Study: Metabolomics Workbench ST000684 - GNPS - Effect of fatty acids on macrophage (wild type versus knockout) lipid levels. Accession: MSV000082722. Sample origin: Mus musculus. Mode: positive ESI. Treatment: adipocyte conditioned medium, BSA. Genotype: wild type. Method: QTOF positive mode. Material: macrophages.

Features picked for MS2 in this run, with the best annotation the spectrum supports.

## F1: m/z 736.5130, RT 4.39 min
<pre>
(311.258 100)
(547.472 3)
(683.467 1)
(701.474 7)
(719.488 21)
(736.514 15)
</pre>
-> C38H75NO10P+; most likely C38H71O10P as [M+NH4]+. No structure assigned. Likely class: Glycerophospholipids. Confidence 0.94.
Assigned peaks: 736.514 C38H75NO10P+ precursor; 719.488 C38H72O10P+ loss of NH3; 701.474 C38H70O9P+ loss of H2O + NH3; 311.258 C19H35O3+

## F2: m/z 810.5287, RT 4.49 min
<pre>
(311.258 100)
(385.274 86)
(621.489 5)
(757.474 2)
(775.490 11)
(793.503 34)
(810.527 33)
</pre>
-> C44H77NO10P+; most likely C44H73O10P as [M+NH4]+. No structure assigned. Likely class: Glycerophospholipids. Confidence 0.98.
Assigned peaks: 810.527 C44H77NO10P+ precursor; 793.503 C44H74O10P+ loss of NH3; 775.490 C44H72O9P+ loss of H2O + NH3; 621.489 C41H65O4+; 385.274 C25H37O3+; 311.258 C19H35O3+

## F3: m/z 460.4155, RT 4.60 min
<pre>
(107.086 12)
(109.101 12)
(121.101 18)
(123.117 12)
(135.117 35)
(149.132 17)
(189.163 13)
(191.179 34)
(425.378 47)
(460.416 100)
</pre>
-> C30H54NO2+; most likely C30H50O2 as [M+NH4]+. No structure assigned. Likely class: Prenol lipids. Confidence 0.97.
Assigned peaks: 460.416 C30H54NO2+ precursor; 425.378 C30H49O+ loss of H2O + NH3; 191.179 C14H23+; 189.163 C14H21+; 149.132 C11H17+; 135.117 C10H15+; 123.117 C9H15+; 121.101 C9H13+; 109.101 C8H13+; 107.086 C8H11+
Chance of each structure for C30H50O2 [M+NH4]+: diepoxysqualene, CC(=CCCC=C(C)CCC=C(C)CCC1OC1(C)C)CCC=C(C)CCC1OC1(C)C, p=0.21; CC(=CCCC=C(C)CCC1OC1(C)C)CCC=C(C)CCC=C(C)CCC1OC1(C)C, p=0.04; Lup-20(29)-ene-2alpha,3beta-diol, C=C(C)C1CCC2(C)CCC3(C)C(CCC4C5(C)CC(O)C(O)C(C)(C)C5CCC43C)C12, p=0.03; something else, p=0.72

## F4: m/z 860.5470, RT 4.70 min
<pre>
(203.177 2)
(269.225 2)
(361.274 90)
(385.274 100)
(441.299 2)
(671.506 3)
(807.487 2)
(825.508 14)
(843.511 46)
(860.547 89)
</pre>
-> Best ion formula, uncertain: C48H79NO10P+.
Assigned peaks: 860.547 C48H79NO10P+ precursor; 825.508 C48H74O9P+ loss of H2O + NH3; 385.274 C25H37O3+; 361.274 C23H37O3+

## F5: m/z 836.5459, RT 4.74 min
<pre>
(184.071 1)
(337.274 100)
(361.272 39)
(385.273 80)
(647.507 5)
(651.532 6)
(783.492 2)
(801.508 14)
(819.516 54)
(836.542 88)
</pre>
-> C46H79NO10P+; most likely C46H75O10P as [M+NH4]+. No structure assigned. Likely class: Glycerophospholipids. Confidence 0.99.
Assigned peaks: 836.542 C46H79NO10P+ precursor; 819.516 C46H76O10P+ loss of NH3; 801.508 C46H74O9P+ loss of H2O + NH3; 385.273 C25H37O3+; 361.272 C23H37O3+; 337.274 C21H37O3+

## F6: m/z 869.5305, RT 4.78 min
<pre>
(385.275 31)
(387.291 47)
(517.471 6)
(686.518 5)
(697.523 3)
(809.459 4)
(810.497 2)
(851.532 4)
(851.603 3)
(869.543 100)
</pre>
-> Best ion formula, uncertain: C50H78O10P+.
Assigned peaks: 387.291 C25H39O3+; 385.275 C25H37O3+

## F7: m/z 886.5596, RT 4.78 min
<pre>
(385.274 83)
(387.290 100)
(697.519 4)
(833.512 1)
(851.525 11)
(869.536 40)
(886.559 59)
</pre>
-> C50H81NO10P+; most likely C50H77O10P as [M+NH4]+. No structure assigned. Likely class: Glycerophospholipids. Confidence 0.98.
Assigned peaks: 886.559 C50H81NO10P+ precursor; 869.536 C50H78O10P+ loss of NH3; 851.525 C50H76O9P+ loss of H2O + NH3; 387.290 C25H39O3+; 385.274 C25H37O3+

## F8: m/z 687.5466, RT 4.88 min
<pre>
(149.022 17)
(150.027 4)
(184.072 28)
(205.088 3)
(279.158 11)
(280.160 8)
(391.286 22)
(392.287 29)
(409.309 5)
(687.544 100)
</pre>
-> Level 3: SM 33:2;O2 | C38H75N2O6P | [M+H]+.
Assigned peaks: 687.544 C38H76N2O6P+ precursor; 409.309 C21H46O5P+; 149.022 C8H5O3+

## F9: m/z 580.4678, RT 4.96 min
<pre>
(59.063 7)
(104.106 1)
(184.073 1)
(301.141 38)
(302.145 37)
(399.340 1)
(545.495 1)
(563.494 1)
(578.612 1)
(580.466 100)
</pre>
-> Unknown.

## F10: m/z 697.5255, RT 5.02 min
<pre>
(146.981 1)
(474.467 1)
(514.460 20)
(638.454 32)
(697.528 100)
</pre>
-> [M+Na]+ of SM 32:1;O2, C37H75N2O6P. Confidence 0.96.
Assigned peaks: 697.528 C37H75N2NaO6P+ precursor; 638.454 C34H66NNaO6P+ loss of C3H9N

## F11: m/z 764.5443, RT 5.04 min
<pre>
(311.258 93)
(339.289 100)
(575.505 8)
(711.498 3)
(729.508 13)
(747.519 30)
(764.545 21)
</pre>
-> Best ion formula, uncertain: C40H79NO10P+.
Assigned peaks: 764.545 C40H79NO10P+ precursor; 747.519 C40H76O10P+ loss of NH3; 729.508 C40H74O9P+ loss of H2O + NH3; 575.505 C37H67O4+; 339.289 C21H39O3+; 311.258 C19H35O3+

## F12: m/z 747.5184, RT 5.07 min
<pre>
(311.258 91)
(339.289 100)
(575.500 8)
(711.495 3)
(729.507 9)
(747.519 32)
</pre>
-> C40H76O10P+; most likely C40H75O10P as [M+H]+. No structure assigned. Likely class: Glycerophospholipids. Confidence 0.98.
Assigned peaks: 747.519 C40H76O10P+ precursor; 729.507 C40H74O9P+ loss of H2O; 575.500 C37H67O4+; 339.289 C21H39O3+; 311.258 C19H35O3+

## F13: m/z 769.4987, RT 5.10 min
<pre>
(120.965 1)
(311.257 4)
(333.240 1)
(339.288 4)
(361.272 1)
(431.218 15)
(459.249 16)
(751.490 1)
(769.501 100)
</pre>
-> C40H75NaO10P+; most likely C40H75O10P as [M+Na]+. No structure assigned. Likely class: Glycerophospholipids. Confidence 0.91.
Assigned peaks: 769.501 C40H75NaO10P+ precursor; 333.240 C19H34NaO3+; 311.257 C19H35O3+

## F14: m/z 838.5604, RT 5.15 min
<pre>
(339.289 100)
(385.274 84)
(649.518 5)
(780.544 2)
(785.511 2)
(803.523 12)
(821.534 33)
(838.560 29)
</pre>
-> Best ion formula, uncertain: C46H81NO10P+.
Assigned peaks: 838.560 C46H81NO10P+ precursor; 821.534 C46H78O10P+ loss of NH3; 803.523 C46H76O9P+ loss of H2O + NH3; 385.274 C25H37O3+; 339.289 C21H39O3+

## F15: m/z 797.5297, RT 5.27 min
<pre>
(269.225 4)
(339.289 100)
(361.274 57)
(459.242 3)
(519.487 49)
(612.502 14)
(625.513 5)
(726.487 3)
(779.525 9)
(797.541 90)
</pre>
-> Best ion formula, uncertain: C44H78O10P+.
Assigned peaks: 797.541 C44H78O10P+ precursor; 779.525 C44H76O9P+ loss of H2O; 519.487 C31H68O3P+; 361.274 C23H37O3+; 339.289 C21H39O3+; 269.225 C20H29+

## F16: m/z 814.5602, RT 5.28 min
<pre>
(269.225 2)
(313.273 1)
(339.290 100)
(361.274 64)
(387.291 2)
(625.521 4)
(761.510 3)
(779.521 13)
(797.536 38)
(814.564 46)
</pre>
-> C44H81NO10P+; most likely C44H77O10P as [M+NH4]+. No structure assigned. Likely class: Glycerophospholipids. Confidence 0.99.
Assigned peaks: 814.564 C44H81NO10P+ precursor; 797.536 C44H78O10P+ loss of NH3; 779.521 C44H76O9P+ loss of H2O + NH3; 361.274 C23H37O3+; 339.290 C21H39O3+

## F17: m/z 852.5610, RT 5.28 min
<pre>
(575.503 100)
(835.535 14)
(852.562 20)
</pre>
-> C43H83NO13P+; most likely C43H79O13P as [M+NH4]+. No structure assigned. Likely class: Glycerophospholipids. Confidence 0.97.
Assigned peaks: 852.562 C43H83NO13P+ precursor; 835.535 C43H80O13P+ loss of NH3; 575.503 C37H67O4+

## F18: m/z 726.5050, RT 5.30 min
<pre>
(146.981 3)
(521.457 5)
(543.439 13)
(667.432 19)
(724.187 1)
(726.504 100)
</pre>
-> [M+Na]+ of PC 30:1, C38H74NO8P. Confidence 0.98.
Assigned peaks: 726.504 C38H74NNaO8P+ precursor; 667.432 C35H65NaO8P+ loss of C3H9N; 146.981 C2H5NaO4P+

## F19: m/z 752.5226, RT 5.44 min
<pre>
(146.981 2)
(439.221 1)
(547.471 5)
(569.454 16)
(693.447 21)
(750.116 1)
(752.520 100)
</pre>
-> C40H76NNaO8P+; most likely C40H76NO8P as [M+Na]+. No structure assigned. Likely class: Glycerophospholipids. Confidence 0.98.
Assigned peaks: 752.520 C40H76NNaO8P+ precursor; 693.447 C37H67NaO8P+ loss of C3H9N; 146.981 C2H5NaO4P+

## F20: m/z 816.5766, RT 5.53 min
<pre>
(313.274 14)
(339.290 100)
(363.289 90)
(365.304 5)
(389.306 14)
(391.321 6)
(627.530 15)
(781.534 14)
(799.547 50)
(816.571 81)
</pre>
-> C44H83NO10P+; most likely C44H79O10P as [M+NH4]+. No structure assigned. Likely class: Glycerophospholipids. Confidence 0.98.
Assigned peaks: 816.571 C44H83NO10P+ precursor; 799.547 C44H80O10P+ loss of NH3; 781.534 C44H78O9P+ loss of H2O + NH3; 391.321 C25H43O3+; 389.306 C25H41O3+; 365.304 C23H41O3+; 363.289 C23H39O3+; 339.290 C21H39O3+; 313.274 C19H37O3+

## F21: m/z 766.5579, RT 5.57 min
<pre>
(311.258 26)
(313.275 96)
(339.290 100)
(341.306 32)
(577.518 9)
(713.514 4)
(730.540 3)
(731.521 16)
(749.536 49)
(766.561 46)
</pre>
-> C40H81NO10P+; most likely C40H77O10P as [M+NH4]+. No structure assigned. Likely class: Glycerophospholipids. Confidence 0.90.
Assigned peaks: 766.561 C40H81NO10P+ precursor; 749.536 C40H78O10P+ loss of NH3; 731.521 C40H76O9P+ loss of H2O + NH3; 577.518 C37H69O4+; 341.306 C21H41O3+; 339.290 C21H39O3+; 313.275 C19H37O3+; 311.258 C19H35O3+

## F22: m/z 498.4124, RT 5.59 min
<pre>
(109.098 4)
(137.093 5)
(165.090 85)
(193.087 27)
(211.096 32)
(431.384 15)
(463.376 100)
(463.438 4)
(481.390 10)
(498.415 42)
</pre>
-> C29H56NO5+; most likely C29H52O5 as [M+NH4]+. No structure assigned. Confidence 0.97.
Assigned peaks: 498.415 C29H56NO5+ precursor; 481.390 C29H53O5+ loss of NH3; 463.376 C29H51O4+ loss of H2O + NH3; 211.096 C11H15O4+; 165.090 C10H13O2+

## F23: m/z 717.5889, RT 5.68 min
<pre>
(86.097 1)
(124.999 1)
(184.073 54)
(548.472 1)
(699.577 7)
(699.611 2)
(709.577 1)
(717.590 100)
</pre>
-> Fragments are those of a sphingomyelin. Mass fits SM 35:1;O2, C40H81N2O6P, as [M+H]+. Only the total of carbons and double bonds is known.
Assigned peaks: 717.590 C40H82N2O6P+ precursor; 699.577 C40H80N2O5P+ loss of H2O; 184.073 C5H15NO4P+

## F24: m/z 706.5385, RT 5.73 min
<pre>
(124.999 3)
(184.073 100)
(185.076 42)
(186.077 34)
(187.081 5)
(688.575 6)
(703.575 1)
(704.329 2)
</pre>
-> PC 30:0, C38H76NO8P, [M+H]+; phosphatidylcholine by its class-specific fragments.
Assigned peaks: 184.073 C5H15NO4P+

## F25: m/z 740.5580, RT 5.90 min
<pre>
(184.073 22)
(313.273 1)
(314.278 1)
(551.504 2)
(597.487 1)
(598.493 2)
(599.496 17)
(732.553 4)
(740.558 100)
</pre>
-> ether phosphatidylcholine; PC O-34:4; C42H78NO7P; [M+H]+.
Assigned peaks: 740.558 C42H79NO7P+ precursor; 598.493 C35H69NO4P+; 551.504 C35H67O4+; 184.073 C5H15NO4P+

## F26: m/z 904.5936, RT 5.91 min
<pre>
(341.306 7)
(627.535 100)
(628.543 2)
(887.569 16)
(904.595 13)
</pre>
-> C47H87NO13P+; most likely C47H83O13P as [M+NH4]+. No structure assigned. Likely class: Glycerophospholipids. Confidence 0.99.
Assigned peaks: 904.595 C47H87NO13P+ precursor; 627.535 C41H71O4+; 341.306 C21H41O3+

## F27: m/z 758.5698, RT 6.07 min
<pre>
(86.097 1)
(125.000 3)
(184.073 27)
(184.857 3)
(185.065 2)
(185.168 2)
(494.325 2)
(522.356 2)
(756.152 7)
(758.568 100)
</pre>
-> Fragments are those of a phosphatidylcholine. Mass fits PC 34:2, C42H80NO8P, as [M+H]+. Only the total of carbons and double bonds is known.
Assigned peaks: 758.568 C42H81NO8P+ precursor; 522.356 C26H53NO7P+; 494.325 C24H49NO7P+; 184.073 C5H15NO4P+; 125.000 C2H6O4P+

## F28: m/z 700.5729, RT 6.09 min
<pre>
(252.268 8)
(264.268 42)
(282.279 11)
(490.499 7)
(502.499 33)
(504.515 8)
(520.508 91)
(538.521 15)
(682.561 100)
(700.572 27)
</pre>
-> Level 3: HexCer 18:1;O2/16:0 | C40H77NO8 | [M+H]+. Double-bond positions are not determined.
Assigned peaks: 700.572 C40H78NO8+ precursor; 682.561 C40H76NO7+ loss of H2O; 538.521 C34H68NO3+; 520.508 C34H66NO2+; 504.515 C34H66NO+; 502.499 C34H64NO+; 490.499 C33H64NO+; 282.279 C18H36NO+; 264.268 C18H34N+; 252.268 C17H34N+

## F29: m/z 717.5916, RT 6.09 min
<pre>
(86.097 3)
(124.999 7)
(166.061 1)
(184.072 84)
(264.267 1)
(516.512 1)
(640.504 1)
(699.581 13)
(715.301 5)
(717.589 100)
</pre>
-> Fragments are those of a sphingomyelin. Mass fits SM 35:1;O2, C40H81N2O6P, as [M+H]+.
Assigned peaks: 717.589 C40H82N2O6P+ precursor; 699.581 C40H80N2O5P+ loss of H2O; 184.072 C5H15NO4P+; 124.999 C2H6O4P+

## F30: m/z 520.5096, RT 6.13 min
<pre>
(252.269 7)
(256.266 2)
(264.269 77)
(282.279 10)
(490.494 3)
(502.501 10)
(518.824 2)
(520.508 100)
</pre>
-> Ion formula C34H66NO2+; adduct and structure open. Likely class: Sphingolipids. Confidence 1.00.
Assigned peaks: 520.508 C34H66NO2+ precursor; 282.279 C18H36NO+; 264.269 C18H34N+; 252.269 C17H34N+

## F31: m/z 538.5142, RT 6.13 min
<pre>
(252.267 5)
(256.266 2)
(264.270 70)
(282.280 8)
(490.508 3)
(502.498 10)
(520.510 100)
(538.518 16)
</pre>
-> Unknown.

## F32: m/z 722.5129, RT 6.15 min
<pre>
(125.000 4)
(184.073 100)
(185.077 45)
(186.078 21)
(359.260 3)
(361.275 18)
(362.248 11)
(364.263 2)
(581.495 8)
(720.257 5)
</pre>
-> Ion formula C41H73NO7P+; adduct and structure open. Likely class: Glycerophospholipids. Confidence 0.99.
Assigned peaks: 581.495 C39H65O3+; 362.248 C25H32NO+; 361.275 C23H37O3+; 184.073 C5H15NO4P+

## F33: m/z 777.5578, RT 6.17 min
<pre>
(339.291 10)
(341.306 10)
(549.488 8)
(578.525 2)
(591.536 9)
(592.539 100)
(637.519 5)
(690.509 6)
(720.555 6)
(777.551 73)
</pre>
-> No annotation.

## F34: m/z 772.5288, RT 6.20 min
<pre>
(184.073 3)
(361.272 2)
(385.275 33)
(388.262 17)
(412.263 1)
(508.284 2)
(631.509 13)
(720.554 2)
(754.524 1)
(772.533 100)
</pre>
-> The ion is best explained as C45H75NO7P+.
Assigned peaks: 772.533 C45H75NO7P+ precursor; 631.509 C43H67O3+; 508.284 C27H43NO6P+; 385.275 C25H37O3+; 361.272 C23H37O3+; 184.073 C5H15NO4P+

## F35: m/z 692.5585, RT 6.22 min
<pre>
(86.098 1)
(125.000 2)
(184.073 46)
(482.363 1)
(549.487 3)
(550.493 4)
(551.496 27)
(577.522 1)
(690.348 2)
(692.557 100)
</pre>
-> [M+H]+ of PC O-30:0, C38H78NO7P (rule-based lipid annotation).
Assigned peaks: 692.557 C38H79NO7P+ precursor; 550.493 C31H69NO4P+; 549.487 C35H65O4+; 184.073 C5H15NO4P+; 125.000 C2H6O4P+

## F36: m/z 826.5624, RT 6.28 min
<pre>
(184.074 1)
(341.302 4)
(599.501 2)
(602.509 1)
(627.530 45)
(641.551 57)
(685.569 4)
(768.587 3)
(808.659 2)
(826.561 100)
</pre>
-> PS 39:4, C45H80NO10P, [M+H]+; phosphatidylserine by its class-specific fragments.
Assigned peaks: 826.561 C45H81NO10P+ precursor; 685.569 C44H78O3P+; 641.551 C42H73O4+

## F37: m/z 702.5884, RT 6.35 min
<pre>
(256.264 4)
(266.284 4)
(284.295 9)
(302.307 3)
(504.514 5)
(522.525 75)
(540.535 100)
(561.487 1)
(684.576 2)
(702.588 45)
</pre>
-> C40H79NO8, [M+H]+: HexCer 34:0;O2 or an isomer (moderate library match). Sum composition; the individual chains are not resolved. Belongs to hexosylceramide.
Assigned peaks: 702.588 C40H80NO8+ precursor; 540.535 C34H70NO3+; 522.525 C34H68NO2+; 504.514 C34H66NO+; 284.295 C18H38NO+; 266.284 C18H36N+; 256.264 C16H34NO+

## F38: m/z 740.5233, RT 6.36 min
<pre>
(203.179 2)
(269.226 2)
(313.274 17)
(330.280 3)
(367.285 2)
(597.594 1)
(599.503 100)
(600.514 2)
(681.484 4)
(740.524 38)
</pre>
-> Level 3: PE 36:4 | C41H74NO8P | [M+H]+.
Assigned peaks: 740.524 C41H75NO8P+ precursor; 599.503 C39H67O4+; 313.274 C19H37O3+
